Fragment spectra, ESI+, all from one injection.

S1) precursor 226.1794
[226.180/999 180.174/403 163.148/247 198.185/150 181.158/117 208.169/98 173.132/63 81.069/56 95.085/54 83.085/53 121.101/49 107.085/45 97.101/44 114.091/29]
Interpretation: Ion formula C13H24NO2+; adduct and structure open. Observed at 383 s.
Peaks: 81.069 C6H9+; 83.085 C6H11+; 95.085 C7H11+; 97.101 C7H13+; 107.085 C8H11+; 114.091 C6H12NO+; 121.101 C9H13+; 163.148 C12H19+ (loss of CH5NO2); 173.132 C13H17+ (loss of 2 H2O + NH3); 180.174 C12H22N+ (loss of CH2O2); 181.158 C12H21O+ (loss of CH3NO); 198.185 C12H24NO+ (loss of CO); 208.169 C13H22NO+ (loss of H2O); 226.180 precursor

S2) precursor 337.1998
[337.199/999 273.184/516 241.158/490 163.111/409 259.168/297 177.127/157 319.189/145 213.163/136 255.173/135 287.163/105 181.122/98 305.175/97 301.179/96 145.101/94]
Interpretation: Ion formula C19H29O5+; adduct and structure open. Observed at 391 s.
Peaks: 145.101 C11H13+; 163.111 C11H15O+; 177.127 C12H17O+; 181.122 C11H17O2+; 213.163 C16H21+; 241.158 C17H21O+ (loss of C2H8O4); 255.173 C18H23O+ (loss of CH6O4); 259.168 C17H23O2+ (loss of C2H6O3); 273.184 C18H25O2+ (loss of CH2O2 + H2O); 287.163 C18H23O3+ (loss of CH6O2); 301.179 C19H25O3+ (loss of 2 H2O); 319.189 C19H27O4+ (loss of H2O); 337.199 precursor

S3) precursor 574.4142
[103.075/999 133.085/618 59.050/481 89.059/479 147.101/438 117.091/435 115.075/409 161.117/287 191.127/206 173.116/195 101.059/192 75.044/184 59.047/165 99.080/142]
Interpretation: Likely formula C27H56O11 ([M+NH4]+, ion C27H60NO11+). Observed at 396 s.
Peaks: 59.050 C3H7O+; 75.044 C3H7O2+; 89.059 C4H9O2+; 99.080 C6H11O+; 101.059 C5H9O2+; 103.075 C5H11O2+; 115.075 C6H11O2+; 117.091 C6H13O2+; 133.085 C6H13O3+; 147.101 C7H15O3+; 161.117 C8H17O3+; 173.116 C9H17O3+; 191.127 C9H19O4+

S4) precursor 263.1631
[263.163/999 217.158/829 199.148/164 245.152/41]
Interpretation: Ion formula C16H23O3+; adduct and structure open. Observed at 398 s.
Peaks: 199.148 C15H19+ (loss of CH2O2 + H2O); 217.158 C15H21O+ (loss of CH2O2); 245.152 C16H21O2+ (loss of H2O); 263.163 precursor

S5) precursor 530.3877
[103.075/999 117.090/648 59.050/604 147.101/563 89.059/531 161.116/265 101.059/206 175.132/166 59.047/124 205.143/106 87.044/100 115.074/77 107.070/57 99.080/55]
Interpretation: Likely formula C25H52O10 ([M+NH4]+, ion C25H56NO10+). Observed at 398 s.
Structure candidates for C25H52O10 [M+NH4]+, most likely first: CC(CO)OCC(C)OCC(C)OCC(C)OCC(C)OCC(C)OCC(C)OCCOCCO (in silico) 0.13; other 0.87
Peaks: 59.050 C3H7O+; 87.044 C4H7O2+; 89.059 C4H9O2+; 99.080 C6H11O+; 101.059 C5H9O2+; 103.075 C5H11O2+; 107.070 C4H11O3+; 115.074 C6H11O2+; 117.090 C6H13O2+; 147.101 C7H15O3+; 161.116 C8H17O3+; 175.132 C9H19O3+; 205.143 C10H21O4+

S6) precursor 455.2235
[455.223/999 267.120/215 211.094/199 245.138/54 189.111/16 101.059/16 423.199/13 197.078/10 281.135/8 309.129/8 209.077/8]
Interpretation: Likely formula C21H36O9 ([M+Na]+, ion C21H36NaO9+). Likely class: Glycerolipids. Observed at 409 s.
Peaks: 101.059 C5H9O2+; 189.111 C9H17O4+; 197.078 C8H14NaO4+; 211.094 C9H16NaO4+; 245.138 C12H21O5+; 267.120 C12H20NaO5+; 423.199 C20H32NaO8+ (loss of CH4O); 455.223 precursor

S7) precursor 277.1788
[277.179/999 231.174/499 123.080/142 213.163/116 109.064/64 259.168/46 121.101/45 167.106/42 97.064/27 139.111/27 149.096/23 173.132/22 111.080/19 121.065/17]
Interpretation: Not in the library, but it fragments like Steviol (C=C1CC23CCC4C(C)(C(=O)O)CCCC4(C)C2CCC1(O)C3) offset by -42.0470 = -C3H6. (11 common, 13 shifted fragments) Ion C17H25O3+, neutral C17H24O3. The link is tentative. Observed at 418 s.
Peaks: 97.064 C6H9O+; 111.080 C7H11O+; 121.065 C8H9O+; 121.101 C9H13+; 123.080 C8H11O+; 139.111 C9H15O+; 149.096 C10H13O+; 173.132 C13H17+; 213.163 C16H21+ (loss of CH2O2 + H2O); 231.174 C16H23O+ (loss of CH2O2); 259.168 C17H23O2+ (loss of H2O); 277.179 precursor

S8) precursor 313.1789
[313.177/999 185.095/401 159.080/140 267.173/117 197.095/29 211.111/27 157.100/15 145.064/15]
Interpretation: Ion formula C20H25O3+; adduct and structure open. Likely class: Prenol lipids. Observed at 422 s.
Peaks: 159.080 C11H11O+; 185.095 C13H13O+; 197.095 C14H13O+; 211.111 C15H15O+; 267.173 C19H23O+ (loss of CH2O2); 313.177 precursor

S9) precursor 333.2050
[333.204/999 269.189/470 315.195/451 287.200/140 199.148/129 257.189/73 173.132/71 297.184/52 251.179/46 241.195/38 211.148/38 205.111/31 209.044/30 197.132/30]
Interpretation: Likely formula C20H28O4 ([M+H]+, ion C20H29O4+). Observed at 422 s.
Structure candidates for C20H28O4 [M+H]+, most likely first: CC(C)(O)c1ccc2c(c1)C(O)CC1C(C)(C(=O)O)CCCC21C 0.16; Marrubiin, CC1CC2OC(=O)C3(C)CCCC(C)(C23)C1(O)CCc1ccoc1 0.03; other 0.81
Peaks: 173.132 C13H17+; 197.132 C15H17+; 199.148 C15H19+; 211.148 C16H19+; 241.195 C18H25+ (loss of C2H4O4); 251.179 C19H23+ (loss of CH6O4); 257.189 C18H25O+ (loss of C2H4O3); 269.189 C19H25O+ (loss of CH2O2 + H2O); 287.200 C19H27O2+ (loss of CH2O2); 297.184 C20H25O2+ (loss of 2 H2O); 315.195 C20H27O3+ (loss of H2O); 333.204 precursor

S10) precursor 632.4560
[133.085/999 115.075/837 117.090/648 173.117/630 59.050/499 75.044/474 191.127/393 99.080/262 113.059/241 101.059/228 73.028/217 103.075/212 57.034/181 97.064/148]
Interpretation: Likely formula C30H62O12 ([M+NH4]+, ion C30H66NO12+). Observed at 426 s.
Peaks: 57.034 C3H5O+; 59.050 C3H7O+; 73.028 C3H5O2+; 75.044 C3H7O2+; 97.064 C6H9O+; 99.080 C6H11O+; 101.059 C5H9O2+; 103.075 C5H11O2+; 113.059 C6H9O2+; 115.075 C6H11O2+; 117.090 C6H13O2+; 133.085 C6H13O3+; 173.117 C9H17O3+; 191.127 C9H19O4+

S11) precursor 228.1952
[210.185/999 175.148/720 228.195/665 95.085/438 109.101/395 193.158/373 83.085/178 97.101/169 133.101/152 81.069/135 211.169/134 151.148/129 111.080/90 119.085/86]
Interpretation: Ion formula C13H26NO2+; adduct and structure open. Likely class: Fatty Acyls. Observed at 432 s.
Peaks: 81.069 C6H9+; 83.085 C6H11+; 95.085 C7H11+; 97.101 C7H13+; 109.101 C8H13+; 111.080 C7H11O+; 119.085 C9H11+; 133.101 C10H13+ (loss of C3H13NO2); 151.148 C11H19+ (loss of C2H7NO2); 175.148 C13H19+ (loss of 2 H2O + NH3); 193.158 C13H21O+ (loss of H2O + NH3); 210.185 C13H24NO+ (loss of H2O); 211.169 C13H23O2+ (loss of NH3); 228.195 precursor

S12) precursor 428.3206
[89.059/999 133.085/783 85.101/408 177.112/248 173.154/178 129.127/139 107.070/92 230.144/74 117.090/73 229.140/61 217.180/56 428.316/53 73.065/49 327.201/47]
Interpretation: Likely formula C20H42O8 ([M+NH4]+, ion C20H46NO8+). Likely class: Organooxygen compounds. Observed at 438 s.
Structure candidates for C20H42O8 [M+NH4]+, most likely first: CCCCCCOCCOCCOCCOCCOCCOCCOCCO 0.47; CCC(C)CCOCCOCCOCCOCCOCCOCCOCCO 0.12; other 0.41
Peaks: 73.065 C4H9O+; 85.101 C6H13+; 89.059 C4H9O2+; 107.070 C4H11O3+; 117.090 C6H13O2+; 129.127 C8H17O+; 133.085 C6H13O3+; 173.154 C10H21O2+; 177.112 C8H17O4+; 217.180 C12H25O3+; 428.316 precursor

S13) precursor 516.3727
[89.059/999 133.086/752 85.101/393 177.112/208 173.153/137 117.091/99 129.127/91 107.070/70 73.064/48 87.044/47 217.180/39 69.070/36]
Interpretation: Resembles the [M+NH4]+ spectrum of Polidocanol (CCCCCCCCCCCCOCCOCCOCCOCCOCCOCCOCCOCCOCCO, m/z 600.4681); the precursor differs by -C6H12. 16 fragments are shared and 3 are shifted. Formula C24H50O10, [M+NH4]+. Most simply C6H12 fewer (shorter chain), position undetermined. The scaffold is a hypothesis. Observed at 446 s.
Peaks: 69.070 C5H9+; 73.064 C4H9O+; 85.101 C6H13+; 87.044 C4H7O2+; 89.059 C4H9O2+; 107.070 C4H11O3+; 117.091 C6H13O2+; 129.127 C8H17O+; 133.086 C6H13O3+; 173.153 C10H21O2+; 177.112 C8H17O4+; 217.180 C12H25O3+

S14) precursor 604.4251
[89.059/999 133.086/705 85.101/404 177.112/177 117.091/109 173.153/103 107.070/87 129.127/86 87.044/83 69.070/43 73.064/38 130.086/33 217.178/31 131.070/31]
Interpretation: Likely formula C28H58O12 ([M+NH4]+, ion C28H62NO12+). Likely class: Organooxygen compounds. Observed at 452 s.
Structure candidates for C28H58O12 [M+NH4]+, most likely first: CCCCCCOCCOCCOCCOCCOCCOCCOCCOCCOCCOCCOCCO 0.49; CCC(C)CCOCCOCCOCCOCCOCCOCCOCCOCCOCCOCCOCCO (in silico) 0.04; other 0.47
Peaks: 69.070 C5H9+; 85.101 C6H13+; 87.044 C4H7O2+; 89.059 C4H9O2+; 107.070 C4H11O3+; 117.091 C6H13O2+; 129.127 C8H17O+; 133.086 C6H13O3+; 173.153 C10H21O2+; 177.112 C8H17O4+

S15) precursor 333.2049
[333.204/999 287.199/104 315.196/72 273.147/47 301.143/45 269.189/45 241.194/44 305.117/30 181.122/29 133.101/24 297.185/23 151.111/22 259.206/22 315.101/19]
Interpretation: Likely formula C20H28O4 ([M+H]+, ion C20H29O4+). Observed at 455 s.
Structure candidates for C20H28O4 [M+H]+, most likely first: Gibberellin A12, C=C1CC23CC1CCC2C1(C)CCCC(C)(C(=O)O)C1C3C(=O)O 0.29; pinusolidic acid, C=C1CCC2C(C)(C(=O)O)CCCC2(C)C1CCC1=CCOC1=O 0.11; CC12CCC3C(CCC4C(C)(C(=O)O)CCCC43C)(C1)C(=O)C2=O 0.04; other 0.56
Peaks: 133.101 C10H13+; 151.111 C10H15O+; 181.122 C11H17O2+; 241.194 C18H25+ (loss of C2H4O4); 259.206 C18H27O+ (loss of C2H2O3); 269.189 C19H25O+ (loss of CH2O2 + H2O); 273.147 C17H21O3+ (loss of C3H8O); 287.199 C19H27O2+ (loss of CH2O2); 297.185 C20H25O2+ (loss of 2 H2O); 333.204 precursor

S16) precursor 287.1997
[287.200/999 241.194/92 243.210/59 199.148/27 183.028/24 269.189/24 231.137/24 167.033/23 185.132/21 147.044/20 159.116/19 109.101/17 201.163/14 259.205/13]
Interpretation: Ion formula C19H27O2+; adduct and structure open. Observed at 458 s.
Peaks: 109.101 C8H13+; 147.044 C9H7O2+; 159.116 C12H15+; 185.132 C14H17+; 199.148 C15H19+ (loss of C4H8O2); 201.163 C15H21+ (loss of C4H6O2); 231.137 C15H19O2+ (loss of C4H8); 241.194 C18H25+ (loss of CH2O2); 243.210 C18H27+ (loss of CO2); 259.205 C18H27O+ (loss of CO); 269.189 C19H25O+ (loss of H2O); 287.200 precursor

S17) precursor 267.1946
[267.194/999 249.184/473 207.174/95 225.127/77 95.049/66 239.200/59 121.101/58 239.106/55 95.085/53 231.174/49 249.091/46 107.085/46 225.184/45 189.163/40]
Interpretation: Ion formula C16H27O3+; adduct and structure open. Observed at 475 s.
Peaks: 95.049 C6H7O+; 95.085 C7H11+; 107.085 C8H11+; 121.101 C9H13+; 189.163 C14H21+ (loss of C2H6O3); 207.174 C14H23O+ (loss of C2H4O2); 225.184 C14H25O2+ (loss of C2H2O); 231.174 C16H23O+ (loss of 2 H2O); 239.200 C15H27O2+ (loss of CO); 249.184 C16H25O2+ (loss of H2O); 267.194 precursor

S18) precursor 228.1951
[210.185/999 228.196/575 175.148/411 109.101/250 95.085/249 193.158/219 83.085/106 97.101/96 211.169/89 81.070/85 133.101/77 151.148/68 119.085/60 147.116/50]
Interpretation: Ion formula C13H26NO2+; adduct and structure open. Likely class: Fatty Acyls. Observed at 493 s.
Peaks: 81.070 C6H9+; 83.085 C6H11+; 95.085 C7H11+; 97.101 C7H13+; 109.101 C8H13+; 119.085 C9H11+; 133.101 C10H13+ (loss of C3H13NO2); 147.116 C11H15+ (loss of C2H11NO2); 151.148 C11H19+ (loss of C2H7NO2); 175.148 C13H19+ (loss of 2 H2O + NH3); 193.158 C13H21O+ (loss of H2O + NH3); 210.185 C13H24NO+ (loss of H2O); 211.169 C13H23O2+ (loss of NH3); 228.196 precursor

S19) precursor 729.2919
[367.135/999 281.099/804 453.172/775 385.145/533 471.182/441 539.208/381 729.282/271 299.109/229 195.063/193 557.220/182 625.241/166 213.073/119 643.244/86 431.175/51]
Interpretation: Likely formula C32H50O17 ([M+Na]+, ion C32H50NaO17+). Likely class: Carboxylic acids and derivatives. Observed at 494 s.
Structure candidates for C32H50O17 [M+Na]+, most likely first: CC(O)CC(=O)OC(C)CC(=O)OC(C)CC(=O)OC(C)CC(=O)OC(C)CC(=O)OC(C)CC(=O)OC(C)CC(=O)OC(C)CC(=O)O (in silico) 0.23; other 0.77
Peaks: 195.063 C8H12NaO4+; 213.073 C8H14NaO5+; 281.099 C12H18NaO6+; 299.109 C12H20NaO7+; 367.135 C16H24NaO8+; 385.145 C16H26NaO9+; 431.175 C16H31O13+; 453.172 C20H30NaO10+; 471.182 C20H32NaO11+; 539.208 C24H36NaO12+; 557.220 C26H37O13+

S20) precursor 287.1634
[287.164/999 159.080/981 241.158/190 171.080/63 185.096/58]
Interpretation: Ion formula C18H23O3+; adduct and structure open. Likely class: Prenol lipids. Observed at 506 s.
Peaks: 159.080 C11H11O+; 171.080 C12H11O+; 185.096 C13H13O+; 241.158 C17H21O+ (loss of CH2O2); 287.164 precursor

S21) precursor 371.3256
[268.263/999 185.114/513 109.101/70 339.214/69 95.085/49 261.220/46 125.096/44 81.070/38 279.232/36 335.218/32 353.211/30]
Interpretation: Ion formula C21H43N2O3+; adduct and structure open. Observed at 512 s.
Peaks: 95.085 C7H11+; 109.101 C8H13+; 125.096 C8H13O+; 261.220 C18H29O+; 268.263 C17H34NO+

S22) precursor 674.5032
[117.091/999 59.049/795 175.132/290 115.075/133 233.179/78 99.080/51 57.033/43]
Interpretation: C33H68O12, seen as [M+NH4]+; assigned to PPG (11), CC(O)COC(C)COC(C)COC(C)COC(C)COC(C)COC(C)COC(C)COC(C)COC(C)COC(C)CO. Likely class: Organooxygen compounds. Observed at 523 s.
Structure candidates for C33H68O12 [M+NH4]+, most likely first: PPG (11), CC(O)COC(C)COC(C)COC(C)COC(C)COC(C)COC(C)COC(C)COC(C)COC(C)COC(C)CO 0.94; other 0.06
Peaks: 57.033 C3H5O+; 59.049 C3H7O+; 99.080 C6H11O+; 115.075 C6H11O2+; 117.091 C6H13O2+; 175.132 C9H19O3+

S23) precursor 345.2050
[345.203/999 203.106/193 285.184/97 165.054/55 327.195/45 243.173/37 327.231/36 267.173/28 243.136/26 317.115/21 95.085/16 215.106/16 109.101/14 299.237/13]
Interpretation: Ion formula C21H29O4+; adduct and structure open. Observed at 524 s.
Peaks: 95.085 C7H11+; 109.101 C8H13+; 165.054 C9H9O3+; 203.106 C13H15O2+; 215.106 C14H15O2+; 243.136 C16H19O2+; 243.173 C17H23O+; 267.173 C19H23O+ (loss of C2H6O3); 285.184 C19H25O2+ (loss of C2H4O2); 327.195 C21H27O3+ (loss of H2O); 345.203 precursor

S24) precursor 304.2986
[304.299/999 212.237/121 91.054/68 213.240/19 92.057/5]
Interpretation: [M]+ of C21H38N: Benzododecinium, CCCCCCCCCCCC[N+](C)(C)Cc1ccccc1, or an isomer much like it. Likely class: Benzene and substituted derivatives. Observed at 530 s.
Structure candidates for C21H38N [M]+, most likely first: Benzododecinium, CCCCCCCCCCCC[N+](C)(C)Cc1ccccc1 0.97; other 0.03
Peaks: 91.054 C7H7+; 212.237 C14H30N+ (loss of C7H8); 304.299 precursor

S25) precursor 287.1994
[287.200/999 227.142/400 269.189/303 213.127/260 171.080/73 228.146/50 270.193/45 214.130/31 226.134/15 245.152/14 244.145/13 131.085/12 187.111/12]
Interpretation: Likely formula C19H26O2 ([M+H]+, ion C19H27O2+). Likely class: Prenol lipids. Observed at 530 s.
Structure candidates for C19H26O2 [M+H]+, most likely first: 19-Nor-4-hydroxyabieta-8,11,13-trien-7-one, CC(C)c1ccc2c(c1)C(=O)CC1C(C)(O)CCCC21C 0.40; 1,12-dihydroxy-20-norabieta-5(10),8,11,13-tetraene, CC(C)c1cc2c(cc1O)C1=C(CC2)C(C)(C)CCC1O 0.10; COc1cc2c(cc1C(C)C)C=C1C(C)(O)CCCC12C 0.06; other 0.44
Peaks: 171.080 C12H11O+; 213.127 C15H17O+ (loss of C4H10O); 227.142 C16H19O+ (loss of C3H8O); 269.189 C19H25O+ (loss of H2O); 287.200 precursor

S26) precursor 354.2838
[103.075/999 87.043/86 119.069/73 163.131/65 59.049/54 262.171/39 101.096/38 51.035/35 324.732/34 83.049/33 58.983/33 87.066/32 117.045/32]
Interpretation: Likely formula C17H36O6 ([M+NH4]+, ion C17H40NO6+). Observed at 532 s.
Structure candidates for C17H36O6 [M+NH4]+, most likely first: CCCCOCCOCCOCOCCOCCOCCCC 0.42; other 0.58
Peaks: 59.049 C3H7O+; 87.043 C4H7O2+; 103.075 C5H11O2+; 119.069 C5H11O3+

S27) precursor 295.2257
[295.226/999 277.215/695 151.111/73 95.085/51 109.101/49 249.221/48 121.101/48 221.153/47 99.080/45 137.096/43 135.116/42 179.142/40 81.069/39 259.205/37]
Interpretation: Likely formula C18H30O3 ([M+H]+, ion C18H31O3+). Observed at 538 s.
Peaks: 81.069 C6H9+; 95.085 C7H11+; 99.080 C6H11O+; 109.101 C8H13+; 121.101 C9H13+; 135.116 C10H15+; 137.096 C9H13O+; 151.111 C10H15O+; 179.142 C12H19O+; 221.153 C14H21O2+ (loss of C4H10O); 249.221 C17H29O+ (loss of CH2O2); 259.205 C18H27O+ (loss of 2 H2O); 277.215 C18H29O2+ (loss of H2O); 295.226 precursor

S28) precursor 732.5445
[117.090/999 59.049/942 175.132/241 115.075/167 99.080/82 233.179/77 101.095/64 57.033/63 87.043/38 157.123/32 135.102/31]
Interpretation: C36H74O13, seen as [M+NH4]+; assigned to PPG (12), CC(O)COC(C)COC(C)COC(C)COC(C)COC(C)COC(C)COC(C)COC(C)COC(C)COC(C)COC(C)CO. Likely class: Organooxygen compounds. Observed at 544 s.
Structure candidates for C36H74O13 [M+NH4]+, most likely first: PPG (12), CC(O)COC(C)COC(C)COC(C)COC(C)COC(C)COC(C)COC(C)COC(C)COC(C)COC(C)COC(C)CO 0.94; other 0.06
Peaks: 57.033 C3H5O+; 59.049 C3H7O+; 99.080 C6H11O+; 101.095 C6H13O+; 115.075 C6H11O2+; 117.090 C6H13O2+; 175.132 C9H19O3+

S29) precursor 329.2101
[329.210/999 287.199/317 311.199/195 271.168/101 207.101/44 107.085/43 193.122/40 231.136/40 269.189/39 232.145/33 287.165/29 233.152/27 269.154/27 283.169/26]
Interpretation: Ion formula C21H29O3+; adduct and structure open. Observed at 546 s.
Peaks: 107.085 C8H11+; 193.122 C12H17O2+; 207.101 C12H15O3+; 231.136 C15H19O2+ (loss of C6H10O); 232.145 C15H20O2+•; 233.152 C15H21O2+ (loss of C6H8O); 269.154 C18H21O2+ (loss of C3H8O); 269.189 C19H25O+ (loss of C2H4O2); 271.168 C18H23O2+ (loss of C3H6O); 283.169 C19H23O2+ (loss of C2H6O); 287.199 C19H27O2+ (loss of C2H2O); 311.199 C21H27O2+ (loss of H2O); 329.210 precursor

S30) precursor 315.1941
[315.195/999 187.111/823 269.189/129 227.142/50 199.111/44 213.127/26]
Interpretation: Neutral formula C20H26O3 ([M+H]+); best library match 1,4a-dimethyl-9-oxo-7-propan-2-yl-3,4,10,10a-tetrahydro-2H-phenanthrene-1-carboxylic acid, SMILES CC(C)c1ccc2c(c1)C(=O)CC1C(C)(C(=O)O)CCCC21C. Compound class: Prenol lipids. Observed at 550 s.
Peaks: 187.111 C13H15O+; 199.111 C14H15O+; 213.127 C15H17O+; 227.142 C16H19O+ (loss of C4H8O2); 269.189 C19H25O+ (loss of CH2O2); 315.195 precursor

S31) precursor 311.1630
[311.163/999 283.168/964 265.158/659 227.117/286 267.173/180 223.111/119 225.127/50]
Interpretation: Ion formula C20H23O3+; adduct and structure open. Observed at 563 s.
Peaks: 223.111 C16H15O+ (loss of C4H8O2); 225.127 C16H17O+ (loss of C4H6O2); 265.158 C19H21O+ (loss of CH2O2); 267.173 C19H23O+ (loss of CO2); 283.168 C19H23O2+ (loss of CO); 311.163 precursor

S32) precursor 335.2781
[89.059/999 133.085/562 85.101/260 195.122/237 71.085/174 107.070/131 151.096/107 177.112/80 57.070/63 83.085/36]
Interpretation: Likely formula C18H38O5 ([M+H]+, ion C18H39O5+). Observed at 568 s.
Structure candidates for C18H38O5 [M+H]+, most likely first: 2-[2-[2-(2-decoxyethoxy)ethoxy]ethoxy]ethanol, CCCCCCCCCCOCCOCCOCCOCCO 0.30; 2-[2-[2-[2-(3-methylnonoxy)ethoxy]ethoxy]ethoxy]ethanol, CCCCCCC(C)CCOCCOCCOCCOCCO 0.07; 2-[2-[2-[2-(8-methylnonoxy)ethoxy]ethoxy]ethoxy]ethanol, CC(C)CCCCCCCOCCOCCOCCOCCO 0.06; 2-[2-[2-[2-(7-methylnonoxy)ethoxy]ethoxy]ethoxy]ethanol, CCC(C)CCCCCCOCCOCCOCCOCCO 0.03; other 0.54
Peaks: 57.070 C4H9+; 71.085 C5H11+; 85.101 C6H13+; 107.070 C4H11O3+; 151.096 C6H15O4+; 195.122 C8H19O5+

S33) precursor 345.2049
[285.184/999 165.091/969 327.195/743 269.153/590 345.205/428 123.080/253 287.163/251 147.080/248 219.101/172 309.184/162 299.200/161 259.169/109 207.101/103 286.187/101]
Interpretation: Ion formula C21H29O4+; adduct and structure open. Observed at 572 s.
Peaks: 123.080 C8H11O+; 147.080 C10H11O+; 165.091 C10H13O2+; 207.101 C12H15O3+; 219.101 C13H15O3+; 259.169 C17H23O2+ (loss of C4H6O2); 269.153 C18H21O2+ (loss of C3H8O2); 285.184 C19H25O2+ (loss of C2H4O2); 287.163 C18H23O3+ (loss of C3H6O); 299.200 C20H27O2+ (loss of CH2O2); 309.184 C21H25O2+ (loss of 2 H2O); 327.195 C21H27O3+ (loss of H2O); 345.205 precursor

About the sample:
Source given for the study: environmental samples
Mass spectrometer: LTQ Orbitrap Elite
Preparation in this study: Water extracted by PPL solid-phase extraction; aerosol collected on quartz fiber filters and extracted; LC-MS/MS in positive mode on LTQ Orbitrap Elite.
This injection: setting: coastal air; latitude and longitude as deposited: 32.58 N, 117.13 W; material: aerosol; method: LC-MS/MS positive mode, LTQ Orbitrap Elite; site: Imperial Beach
Dataset: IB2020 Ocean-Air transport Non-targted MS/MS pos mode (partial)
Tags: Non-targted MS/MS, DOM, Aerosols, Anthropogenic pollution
